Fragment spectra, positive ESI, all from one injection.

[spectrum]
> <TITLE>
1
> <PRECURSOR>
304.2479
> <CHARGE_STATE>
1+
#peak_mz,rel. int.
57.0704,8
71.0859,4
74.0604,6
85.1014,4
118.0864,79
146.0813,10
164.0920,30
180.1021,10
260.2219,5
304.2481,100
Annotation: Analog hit: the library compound | CCCCCCCCC(C)NC(C(=O)O)C(C)O | [M+H]+ | delta +44.0262 | +C2H4O. That gives C16H33NO4 ([M+H]+). The scaffold is a hypothesis. Retention 254 s.
Peaks: 57.0704: C4H9+ | 71.0859: C5H11+ | 74.0604: C3H8NO+ | 85.1014: C6H13+ | 118.0864: C5H12NO2+ | 146.0813: C6H12NO3+ | 164.0920: C6H14NO4+ | 260.2219: C14H30NO3+ loss of C2H4O | 304.2481: precursor

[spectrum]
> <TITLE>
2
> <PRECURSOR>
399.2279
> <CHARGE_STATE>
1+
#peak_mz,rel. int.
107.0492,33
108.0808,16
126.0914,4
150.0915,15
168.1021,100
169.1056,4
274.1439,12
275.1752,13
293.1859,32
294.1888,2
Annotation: C23H31N2O4+; most likely C23H30N2O4 as [M+H]+. No structure assigned. Retention 257 s.
Peaks: 107.0492: C7H7O+ | 108.0808: C7H10N+ | 150.0915: C9H12NO+ | 168.1021: C9H14NO2+ | 274.1439: C16H20NO3+ | 275.1752: C16H23N2O2+ | 293.1859: C16H25N2O3+

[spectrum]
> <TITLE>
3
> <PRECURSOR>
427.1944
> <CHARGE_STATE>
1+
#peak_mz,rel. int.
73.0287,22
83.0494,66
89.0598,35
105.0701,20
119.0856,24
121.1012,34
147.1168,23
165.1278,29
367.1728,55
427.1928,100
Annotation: C19H32NaO9+; most likely C19H32O9 as [M+Na]+. No structure assigned. Retention 263 s.
Peaks: 73.0287: C3H5O2+ | 83.0494: C5H7O+ | 89.0598: C4H9O2+ | 105.0701: C8H9+ | 119.0856: C9H11+ | 121.1012: C9H13+ | 147.1168: C11H15+ | 165.1278: C11H17O+ | 367.1728: C17H28NaO7+ loss of C2H4O2 | 427.1928: precursor

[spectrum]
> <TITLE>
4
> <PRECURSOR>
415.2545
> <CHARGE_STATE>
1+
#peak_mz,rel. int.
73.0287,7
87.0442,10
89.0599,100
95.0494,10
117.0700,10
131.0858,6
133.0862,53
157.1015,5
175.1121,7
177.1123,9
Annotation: Nonaethylene glycol, OCCOCCOCCOCCOCCOCCOCCOCCOCCO or a close isomer (C18H38O10, [M+H]+). Class: Organooxygen compounds. Retention 265 s.
Peaks: 73.0287: C3H5O2+ | 87.0442: C4H7O2+ | 89.0599: C4H9O2+ | 95.0494: C6H7O+ | 117.0700: C9H9+ | 131.0858: C10H11+ | 157.1015: C12H13+ | 175.1121: C12H15O+
Chance of each structure for C18H38O10 [M+H]+: Nonaethylene glycol, OCCOCCOCCOCCOCCOCCOCCOCCOCCO: 0.45 | not listed: 0.55

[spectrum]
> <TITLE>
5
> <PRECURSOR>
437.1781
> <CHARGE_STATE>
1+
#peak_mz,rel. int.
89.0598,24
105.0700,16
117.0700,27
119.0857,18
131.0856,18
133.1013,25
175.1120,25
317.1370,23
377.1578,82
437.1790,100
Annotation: C20H30NaO9+; most likely C20H30O9 as [M+Na]+. No structure assigned. Retention 267 s.
Peaks: 89.0598: C4H9O2+ | 105.0700: C8H9+ | 117.0700: C9H9+ | 119.0857: C9H11+ | 131.0856: C10H11+ | 175.1120: C12H15O+ | 317.1370: C16H22NaO5+ | 377.1578: C18H26NaO7+ loss of C2H4O2 | 437.1790: precursor

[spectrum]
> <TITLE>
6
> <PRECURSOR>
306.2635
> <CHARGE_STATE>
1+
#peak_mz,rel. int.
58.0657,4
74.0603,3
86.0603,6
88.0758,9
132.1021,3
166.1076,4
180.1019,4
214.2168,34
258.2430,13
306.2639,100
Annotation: Best ion formula, uncertain: C16H36NO4+. Retention 267 s.
Peaks: 58.0657: C3H8N+ | 74.0603: C3H8NO+ | 86.0603: C4H8NO+ | 88.0758: C4H10NO+ | 132.1021: C6H14NO2+ | 166.1076: C6H16NO4+ | 214.2168: C13H28NO+ loss of C3H8O3 | 258.2430: C15H32NO2+ loss of CH4O2 | 306.2639: precursor

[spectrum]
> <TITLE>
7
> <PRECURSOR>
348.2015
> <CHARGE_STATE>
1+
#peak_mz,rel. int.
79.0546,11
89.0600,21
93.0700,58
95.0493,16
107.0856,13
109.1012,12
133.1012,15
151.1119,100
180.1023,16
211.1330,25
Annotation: C16H30NO7+; most likely C16H26O7 as [M+NH4]+. No structure assigned. Retention 269 s.
Peaks: 79.0546: C6H7+ | 89.0600: C4H9O2+ | 93.0700: C7H9+ | 95.0493: C6H7O+ | 107.0856: C8H11+ | 109.1012: C8H13+ | 151.1119: C10H15O+ | 180.1023: C10H14NO2+ | 211.1330: C12H19O3+

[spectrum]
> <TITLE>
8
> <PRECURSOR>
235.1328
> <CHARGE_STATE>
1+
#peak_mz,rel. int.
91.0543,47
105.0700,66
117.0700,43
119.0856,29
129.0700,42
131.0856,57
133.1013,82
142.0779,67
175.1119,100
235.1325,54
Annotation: The ion is C14H19O3+. Retention 271 s.
Peaks: 91.0543: C7H7+ | 105.0700: C8H9+ | 117.0700: C9H9+ | 119.0856: C9H11+ | 129.0700: C10H9+ | 131.0856: C10H11+ | 142.0779: C11H10+• | 175.1119: C12H15O+ loss of C2H4O2 | 235.1325: precursor

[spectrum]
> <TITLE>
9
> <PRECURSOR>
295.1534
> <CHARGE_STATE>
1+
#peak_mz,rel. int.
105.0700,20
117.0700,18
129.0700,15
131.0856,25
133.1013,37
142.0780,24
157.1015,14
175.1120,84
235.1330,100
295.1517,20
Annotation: C16H23O5+; most likely C16H22O5 as [M+H]+. No structure assigned. Retention 271 s.
Peaks: 105.0700: C8H9+ | 117.0700: C9H9+ | 129.0700: C10H9+ | 131.0856: C10H11+ | 142.0780: C11H10+• | 157.1015: C12H13+ | 175.1120: C12H15O+ | 235.1330: C14H19O3+ loss of C2H4O2 | 295.1517: precursor

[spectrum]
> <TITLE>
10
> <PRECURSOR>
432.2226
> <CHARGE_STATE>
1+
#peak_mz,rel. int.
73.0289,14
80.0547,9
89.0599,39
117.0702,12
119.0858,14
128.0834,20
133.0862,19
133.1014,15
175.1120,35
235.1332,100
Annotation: C20H34NO9+; most likely C20H30O9 as [M+NH4]+. No structure assigned. Class: Carboxylic acids and derivatives. Retention 271 s.
Peaks: 73.0289: C3H5O2+ | 89.0599: C4H9O2+ | 117.0702: C9H9+ | 119.0858: C9H11+ | 175.1120: C12H15O+ | 235.1332: C14H19O3+

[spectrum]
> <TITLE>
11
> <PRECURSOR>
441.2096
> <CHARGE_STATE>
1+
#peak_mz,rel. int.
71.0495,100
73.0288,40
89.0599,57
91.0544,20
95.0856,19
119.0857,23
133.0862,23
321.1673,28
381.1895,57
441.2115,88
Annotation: C20H34NaO9+; most likely C20H34O9 as [M+Na]+. No structure assigned. Retention 272 s.
Peaks: 71.0495: C4H7O+ | 73.0288: C3H5O2+ | 89.0599: C4H9O2+ | 91.0544: C7H7+ | 95.0856: C7H11+ | 119.0857: C9H11+ | 321.1673: C16H26NaO5+ | 381.1895: C18H30NaO7+ loss of C2H4O2 | 441.2115: precursor

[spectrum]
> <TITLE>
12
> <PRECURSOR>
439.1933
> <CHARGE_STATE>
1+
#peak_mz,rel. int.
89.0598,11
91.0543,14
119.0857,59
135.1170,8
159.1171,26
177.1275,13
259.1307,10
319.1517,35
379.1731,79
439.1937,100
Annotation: C20H32NaO9+; most likely C20H32O9 as [M+Na]+. No structure assigned. Retention 273 s.
Peaks: 89.0598: C4H9O2+ | 91.0543: C7H7+ | 119.0857: C9H11+ | 135.1170: C10H15+ | 159.1171: C12H15+ | 177.1275: C12H17O+ | 259.1307: C14H20NaO3+ | 319.1517: C16H24NaO5+ | 379.1731: C18H28NaO7+ loss of C2H4O2 | 439.1937: precursor

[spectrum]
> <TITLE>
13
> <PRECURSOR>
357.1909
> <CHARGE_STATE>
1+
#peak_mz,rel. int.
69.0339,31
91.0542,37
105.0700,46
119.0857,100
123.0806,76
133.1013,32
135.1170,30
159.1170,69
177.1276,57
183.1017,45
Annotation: C18H29O7+; most likely C18H28O7 as [M+H]+. No structure assigned. Retention 274 s.
Peaks: 69.0339: C4H5O+ | 91.0542: C7H7+ | 105.0700: C8H9+ | 119.0857: C9H11+ | 123.0806: C8H11O+ | 135.1170: C10H15+ | 159.1170: C12H15+ | 177.1276: C12H17O+ | 183.1017: C10H15O3+

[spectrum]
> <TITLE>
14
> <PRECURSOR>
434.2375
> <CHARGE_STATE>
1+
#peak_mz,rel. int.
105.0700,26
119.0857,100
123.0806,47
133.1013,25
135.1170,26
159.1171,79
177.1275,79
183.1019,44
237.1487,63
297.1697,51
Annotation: C20H36NO9+; most likely C20H32O9 as [M+NH4]+. No structure assigned. Retention 274 s.
Peaks: 105.0700: C8H9+ | 119.0857: C9H11+ | 123.0806: C8H11O+ | 135.1170: C10H15+ | 159.1171: C12H15+ | 177.1275: C12H17O+ | 183.1019: C10H15O3+ | 237.1487: C14H21O3+ | 297.1697: C16H25O5+

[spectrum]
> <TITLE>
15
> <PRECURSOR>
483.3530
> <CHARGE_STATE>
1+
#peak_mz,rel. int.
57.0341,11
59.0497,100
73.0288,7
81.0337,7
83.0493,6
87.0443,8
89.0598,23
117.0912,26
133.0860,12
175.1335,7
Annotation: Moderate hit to PPG (8), CC(O)COC(C)COC(C)COC(C)COC(C)COC(C)COC(C)COC(C)CO; C24H50O9 as [M+H]+. The formula is firmer than the structure. Retention 275 s.
Peaks: 57.0341: C3H5O+ | 59.0497: C3H7O+ | 117.0912: C6H13O2+ | 175.1335: C9H19O3+

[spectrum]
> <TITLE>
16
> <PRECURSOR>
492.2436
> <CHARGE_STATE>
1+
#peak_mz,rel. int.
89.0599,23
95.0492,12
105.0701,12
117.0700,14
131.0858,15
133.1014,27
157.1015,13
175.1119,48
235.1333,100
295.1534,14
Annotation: The ion is C22H38NO11+. May be an in-source fragment. Retention 275 s.
Peaks: 89.0599: C4H9O2+ | 95.0492: C6H7O+ | 105.0701: C8H9+ | 117.0700: C9H9+ | 131.0858: C10H11+ | 157.1015: C12H13+ | 175.1119: C12H15O+ | 235.1333: C14H19O3+ | 295.1534: C16H23O5+

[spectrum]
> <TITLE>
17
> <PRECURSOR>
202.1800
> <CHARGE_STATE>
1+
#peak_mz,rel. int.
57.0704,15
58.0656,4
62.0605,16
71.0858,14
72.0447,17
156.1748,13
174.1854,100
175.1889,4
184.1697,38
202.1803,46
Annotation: C11H24NO2+; most likely C11H23NO2 as [M+H]+. No structure assigned. Retention 276 s.
Peaks: 57.0704: C4H9+ | 62.0605: C2H8NO+ | 71.0858: C5H11+ | 72.0447: C3H6NO+ | 156.1748: C10H22N+ loss of CH2O2 | 174.1854: C10H24NO+ loss of CO | 184.1697: C11H22NO+ loss of H2O | 202.1803: precursor
Chance of each structure for C11H23NO2 [M+H]+: CCCCCCCCN(C=O)CCO (in silico): 0.19 | not listed: 0.81

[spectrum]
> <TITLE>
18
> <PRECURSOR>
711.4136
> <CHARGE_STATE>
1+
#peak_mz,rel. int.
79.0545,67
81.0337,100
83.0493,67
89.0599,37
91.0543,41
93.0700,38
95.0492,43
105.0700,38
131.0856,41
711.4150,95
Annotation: C32H64NaO15+; most likely C32H64O15 as [M+Na]+. No structure assigned. Another ion of the same compound would help confirm this. Retention 278 s.
Peaks: 79.0545: C6H7+ | 81.0337: C5H5O+ | 83.0493: C5H7O+ | 89.0599: C4H9O2+ | 91.0543: C7H7+ | 93.0700: C7H9+ | 95.0492: C6H7O+ | 105.0700: C8H9+ | 131.0856: C10H11+ | 711.4150: precursor

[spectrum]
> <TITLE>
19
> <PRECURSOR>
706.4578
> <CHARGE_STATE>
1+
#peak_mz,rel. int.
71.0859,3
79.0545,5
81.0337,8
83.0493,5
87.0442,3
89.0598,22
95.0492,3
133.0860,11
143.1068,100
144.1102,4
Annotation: C32H68NO15+; most likely C32H64O15 as [M+NH4]+. No structure assigned. Retention 278 s.
Peaks: 79.0545: C6H7+ | 81.0337: C5H5O+ | 83.0493: C5H7O+ | 89.0598: C4H9O2+ | 143.1068: C8H15O2+
Chance of each structure for C32H64O15 [M+NH4]+: CCCCCC(=O)OCCOCCOCCOCCOCCOCCOCCOCCOCCOCCOCCOCCOCCO (in silico): 0.18 | not listed: 0.82

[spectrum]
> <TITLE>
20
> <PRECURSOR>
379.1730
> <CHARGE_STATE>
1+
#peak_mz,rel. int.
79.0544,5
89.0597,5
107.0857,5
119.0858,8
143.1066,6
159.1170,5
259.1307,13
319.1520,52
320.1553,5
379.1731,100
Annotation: C18H28NaO7+; most likely C18H28O7 as [M+Na]+. No structure assigned. Retention 281 s.
Peaks: 79.0544: C6H7+ | 89.0597: C4H9O2+ | 107.0857: C8H11+ | 119.0858: C9H11+ | 143.1066: C8H15O2+ | 159.1170: C12H15+ | 259.1307: C14H20NaO3+ | 319.1520: C16H24NaO5+ loss of C2H4O2 | 379.1731: precursor

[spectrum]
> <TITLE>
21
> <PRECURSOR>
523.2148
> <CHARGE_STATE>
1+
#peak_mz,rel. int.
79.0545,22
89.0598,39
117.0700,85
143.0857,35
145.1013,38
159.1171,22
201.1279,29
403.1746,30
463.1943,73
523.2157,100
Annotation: C24H36NaO11+; most likely C24H36O11 as [M+Na]+. No structure assigned. Retention 283 s.
Peaks: 79.0545: C6H7+ | 89.0598: C4H9O2+ | 117.0700: C9H9+ | 143.0857: C11H11+ | 145.1013: C11H13+ | 159.1171: C12H15+ | 201.1279: C14H17O+ | 463.1943: C22H32NaO9+ loss of C2H4O2 | 523.2157: precursor

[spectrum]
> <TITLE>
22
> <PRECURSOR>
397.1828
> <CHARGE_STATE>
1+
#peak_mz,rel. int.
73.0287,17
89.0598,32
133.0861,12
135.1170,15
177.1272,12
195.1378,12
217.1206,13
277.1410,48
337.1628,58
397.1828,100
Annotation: C18H30NaO8+; most likely C18H30O8 as [M+Na]+. No structure assigned. Retention 283 s.
Peaks: 73.0287: C3H5O2+ | 89.0598: C4H9O2+ | 135.1170: C10H15+ | 177.1272: C12H17O+ | 195.1378: C12H19O2+ | 217.1206: C12H18NaO2+ | 277.1410: C14H22NaO4+ | 337.1628: C16H26NaO6+ loss of C2H4O2 | 397.1828: precursor

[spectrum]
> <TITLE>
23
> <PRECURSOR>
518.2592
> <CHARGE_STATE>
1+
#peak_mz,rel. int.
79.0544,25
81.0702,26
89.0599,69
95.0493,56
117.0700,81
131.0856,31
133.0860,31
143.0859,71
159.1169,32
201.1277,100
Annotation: C24H40NO11+; most likely C24H36O11 as [M+NH4]+. No structure assigned. Retention 284 s.
Peaks: 79.0544: C6H7+ | 81.0702: C6H9+ | 89.0599: C4H9O2+ | 95.0493: C6H7O+ | 117.0700: C9H9+ | 131.0856: C10H11+ | 143.0859: C11H11+ | 159.1169: C12H15+ | 201.1277: C14H17O+

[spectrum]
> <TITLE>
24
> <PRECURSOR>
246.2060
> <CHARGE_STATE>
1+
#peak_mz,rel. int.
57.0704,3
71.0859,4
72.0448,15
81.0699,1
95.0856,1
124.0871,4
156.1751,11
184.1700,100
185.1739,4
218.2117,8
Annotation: C13H28NO3+; most likely C13H27NO3 as [M+H]+. No structure assigned. Retention 284 s.
Peaks: 71.0859: C5H11+ | 72.0448: C3H6NO+ | 156.1751: C10H22N+ loss of C3H6O3 | 184.1700: C11H22NO+ loss of C2H6O2 | 218.2117: C12H28NO2+ loss of CO
Chance of each structure for C13H27NO3 [M+H]+: CCCCCCCCN(C=O)CCOCCO (in silico): 0.14 | N-[2-(2-hydroxyethoxy)ethyl]nonanamide, CCCCCCCCC(=O)NCCOCCO: 0.08 | not listed: 0.78

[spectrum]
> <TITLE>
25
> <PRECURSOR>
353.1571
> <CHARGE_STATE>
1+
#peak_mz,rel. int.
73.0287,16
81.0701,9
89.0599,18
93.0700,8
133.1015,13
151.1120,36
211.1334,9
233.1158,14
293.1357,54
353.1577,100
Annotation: C16H26NaO7+; most likely C16H26O7 as [M+Na]+. No structure assigned. Retention 284 s.
Peaks: 73.0287: C3H5O2+ | 81.0701: C6H9+ | 89.0599: C4H9O2+ | 93.0700: C7H9+ | 151.1120: C10H15O+ | 211.1334: C12H19O3+ | 233.1158: C12H18NaO3+ | 293.1357: C14H22NaO5+ loss of C2H4O2 | 353.1577: precursor

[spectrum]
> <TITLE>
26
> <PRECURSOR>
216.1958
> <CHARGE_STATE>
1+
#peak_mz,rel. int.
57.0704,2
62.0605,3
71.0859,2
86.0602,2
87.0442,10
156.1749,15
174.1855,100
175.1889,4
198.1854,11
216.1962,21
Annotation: The ion is C12H26NO2+. Class: Carboxylic acids and derivatives. Retention 285 s.
Peaks: 87.0442: C4H7O2+ | 156.1749: C10H22N+ loss of C2H4O2 | 174.1855: C10H24NO+ loss of C2H2O | 198.1854: C12H24NO+ loss of H2O | 216.1962: precursor

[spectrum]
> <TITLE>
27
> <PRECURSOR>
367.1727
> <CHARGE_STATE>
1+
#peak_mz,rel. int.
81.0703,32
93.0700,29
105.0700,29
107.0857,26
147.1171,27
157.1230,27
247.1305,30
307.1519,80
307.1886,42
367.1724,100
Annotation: C17H28NaO7+; most likely C17H28O7 as [M+Na]+. No structure assigned. Retention 286 s.
Peaks: 81.0703: C6H9+ | 93.0700: C7H9+ | 105.0700: C8H9+ | 107.0857: C8H11+ | 147.1171: C11H15+ | 157.1230: C9H17O2+ | 247.1305: C13H20NaO3+ | 307.1519: C15H24NaO5+ loss of C2H4O2 | 367.1724: precursor

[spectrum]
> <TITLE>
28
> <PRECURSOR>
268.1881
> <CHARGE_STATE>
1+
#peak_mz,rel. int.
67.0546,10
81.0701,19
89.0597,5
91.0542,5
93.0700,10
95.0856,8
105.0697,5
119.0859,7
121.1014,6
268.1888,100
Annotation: C13H27NNaO3+; most likely C13H27NO3 as [M+Na]+. No structure assigned. Another ion of the same compound would help confirm this. Retention 287 s.
Peaks: 67.0546: C5H7+ | 81.0701: C6H9+ | 91.0542: C7H7+ | 93.0700: C7H9+ | 95.0856: C7H11+ | 105.0697: C8H9+ | 119.0859: C9H11+ | 121.1014: C9H13+ | 268.1888: precursor

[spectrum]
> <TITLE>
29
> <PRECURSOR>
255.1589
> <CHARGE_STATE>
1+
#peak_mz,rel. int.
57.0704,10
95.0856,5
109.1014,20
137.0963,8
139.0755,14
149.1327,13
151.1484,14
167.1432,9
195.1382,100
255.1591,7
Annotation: The ion is C14H23O4+. Retention 287 s.
Peaks: 57.0704: C4H9+ | 95.0856: C7H11+ | 109.1014: C8H13+ | 137.0963: C9H13O+ | 139.0755: C8H11O2+ | 149.1327: C11H17+ | 151.1484: C11H19+ | 167.1432: C11H19O+ loss of C3H4O3 | 195.1382: C12H19O2+ loss of C2H4O2 | 255.1591: precursor

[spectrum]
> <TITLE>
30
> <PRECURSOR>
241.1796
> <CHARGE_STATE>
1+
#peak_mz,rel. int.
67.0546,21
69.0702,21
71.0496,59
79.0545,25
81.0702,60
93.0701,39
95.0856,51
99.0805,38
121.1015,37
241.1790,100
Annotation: The ion is C14H25O3+. Retention 288 s.
Peaks: 67.0546: C5H7+ | 69.0702: C5H9+ | 71.0496: C4H7O+ | 79.0545: C6H7+ | 81.0702: C6H9+ | 93.0701: C7H9+ | 95.0856: C7H11+ | 99.0805: C6H11O+ | 121.1015: C9H13+ | 241.1790: precursor

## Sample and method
Organism: Homo sapiens
MS platform: Q Exactive
Run details: swab type: S1; material: feces; method: C18 RP-UHPLC Q Exactive positive; extract: 50% methanol
Study: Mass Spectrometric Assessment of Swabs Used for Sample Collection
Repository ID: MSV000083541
